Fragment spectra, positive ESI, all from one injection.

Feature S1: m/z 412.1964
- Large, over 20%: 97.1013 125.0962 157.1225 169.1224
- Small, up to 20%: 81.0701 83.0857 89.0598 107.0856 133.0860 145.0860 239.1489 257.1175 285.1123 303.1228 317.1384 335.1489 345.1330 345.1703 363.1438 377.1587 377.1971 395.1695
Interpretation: Ion C20H30NO8+, likely [M+NH4]+ of C20H26O8; structure open. Confidence 0.99. Eluted at 7.7 min.
Annotated peaks: m/z 83.0857 C6H11+ | m/z 89.0598 C4H9O2+ | m/z 97.1013 C7H13+ | m/z 107.0856 C8H11+ | m/z 125.0962 C8H13O+ | m/z 133.0860 C6H13O3+ | m/z 145.0860 C7H13O3+ | m/z 157.1225 C9H17O2+ | m/z 169.1224 C10H17O2+ | m/z 239.1489 C10H23O6+ | m/z 317.1384 C18H21O5+ (loss of C2H9NO3) | m/z 363.1438 C19H23O7+ (loss of CH7NO)

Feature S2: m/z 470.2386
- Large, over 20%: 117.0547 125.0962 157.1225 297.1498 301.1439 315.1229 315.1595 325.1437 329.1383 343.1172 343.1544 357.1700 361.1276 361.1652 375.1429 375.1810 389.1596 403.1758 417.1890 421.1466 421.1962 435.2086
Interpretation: Ion C23H36NO9+, likely [M+NH4]+ of C23H32O9; structure open. Confidence 0.98. Eluted at 7.7 min.
Annotated peaks: m/z 117.0547 C5H9O3+ | m/z 125.0962 C8H13O+ | m/z 157.1225 C9H17O2+ | m/z 325.1437 C20H21O4+ | m/z 343.1544 C20H23O5+ | m/z 357.1700 C21H25O5+ | m/z 361.1652 C20H25O6+ | m/z 375.1810 C21H27O6+ (loss of C2H9NO3) | m/z 389.1596 C21H25O7+ (loss of C2H11NO2) | m/z 403.1758 C22H27O7+ (loss of CH9NO2)

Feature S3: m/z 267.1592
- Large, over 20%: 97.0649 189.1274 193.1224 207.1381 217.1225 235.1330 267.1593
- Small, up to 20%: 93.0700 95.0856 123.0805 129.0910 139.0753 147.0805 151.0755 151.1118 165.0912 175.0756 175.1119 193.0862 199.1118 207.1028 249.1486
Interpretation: Ion formula C15H23O4+; adduct and structure open. Confidence 1.00. Eluted at 7.7 min.
Annotated peaks: m/z 93.0700 C7H9+ | m/z 95.0856 C7H11+ | m/z 97.0649 C6H9O+ | m/z 123.0805 C8H11O+ | m/z 129.0910 C7H13O2+ | m/z 139.0753 C8H11O2+ | m/z 147.0805 C10H11O+ | m/z 151.0755 C9H11O2+ | m/z 151.1118 C10H15O+ | m/z 165.0912 C10H13O2+ | m/z 175.1119 C12H15O+ (loss of C3H8O3) | m/z 189.1274 C13H17O+ (loss of C2H6O3) | m/z 193.0862 C11H13O3+ (loss of C4H10O) | m/z 193.1224 C12H17O2+ (loss of C3H6O2) | m/z 199.1118 C14H15O+ (loss of CH8O3) | m/z 207.1381 C13H19O2+ (loss of C2H4O2) | m/z 217.1225 C14H17O2+ (loss of CH6O2) | m/z 235.1330 C14H19O3+ (loss of CH4O) | m/z 249.1486 C15H21O3+ (loss of H2O) | m/z 267.1593 precursor

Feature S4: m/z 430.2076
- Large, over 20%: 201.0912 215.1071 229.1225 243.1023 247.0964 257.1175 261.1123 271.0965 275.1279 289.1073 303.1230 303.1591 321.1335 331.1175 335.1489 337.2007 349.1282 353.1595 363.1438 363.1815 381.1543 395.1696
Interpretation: Ion C20H32NO9+, likely [M+NH4]+ of C20H28O9; structure open. Confidence 0.95. Eluted at 7.7 min.
Annotated peaks: m/z 201.0912 C13H13O2+ | m/z 215.1071 C14H15O2+ | m/z 229.1225 C15H17O2+ | m/z 303.1230 C17H19O5+ | m/z 303.1591 C18H23O4+ | m/z 321.1335 C17H21O6+ | m/z 331.1175 C18H19O6+ (loss of C2H13NO3) | m/z 335.1489 C18H23O6+ (loss of C2H9NO3) | m/z 337.2007 C19H29O5+ (loss of CH3NO4) | m/z 349.1282 C18H21O7+ (loss of C2H11NO2) | m/z 353.1595 C18H25O7+ (loss of C2H7NO2) | m/z 363.1438 C19H23O7+ (loss of CH9NO2) | m/z 381.1543 C19H25O8+ (loss of CH7NO) | m/z 395.1696 C20H27O8+ (loss of H2O + NH3)

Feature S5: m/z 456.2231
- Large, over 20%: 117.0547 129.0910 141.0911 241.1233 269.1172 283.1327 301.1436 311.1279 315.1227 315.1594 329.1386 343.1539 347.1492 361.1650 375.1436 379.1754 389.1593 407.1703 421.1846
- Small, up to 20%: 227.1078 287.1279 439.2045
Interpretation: Ion C22H34NO9+, likely [M+NH4]+ of C22H30O9; structure open. Confidence 0.99. Eluted at 7.7 min.
Annotated peaks: m/z 117.0547 C5H9O3+ | m/z 129.0910 C7H13O2+ | m/z 141.0911 C8H13O2+ | m/z 241.1233 C16H17O2+ | m/z 311.1279 C19H19O4+ | m/z 315.1594 C19H23O4+ | m/z 329.1386 C19H21O5+ | m/z 343.1539 C20H23O5+ | m/z 347.1492 C19H23O6+ | m/z 361.1650 C20H25O6+ (loss of C2H9NO3) | m/z 375.1436 C20H23O7+ (loss of C2H11NO2) | m/z 379.1754 C20H27O7+ (loss of C2H7NO2) | m/z 389.1593 C21H25O7+ (loss of CH9NO2) | m/z 407.1703 C21H27O8+ (loss of CH7NO)

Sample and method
Source given for the study: Ocean Environmental Samples
Acquired on: Q Exactive
Method: Q Exactive
Study: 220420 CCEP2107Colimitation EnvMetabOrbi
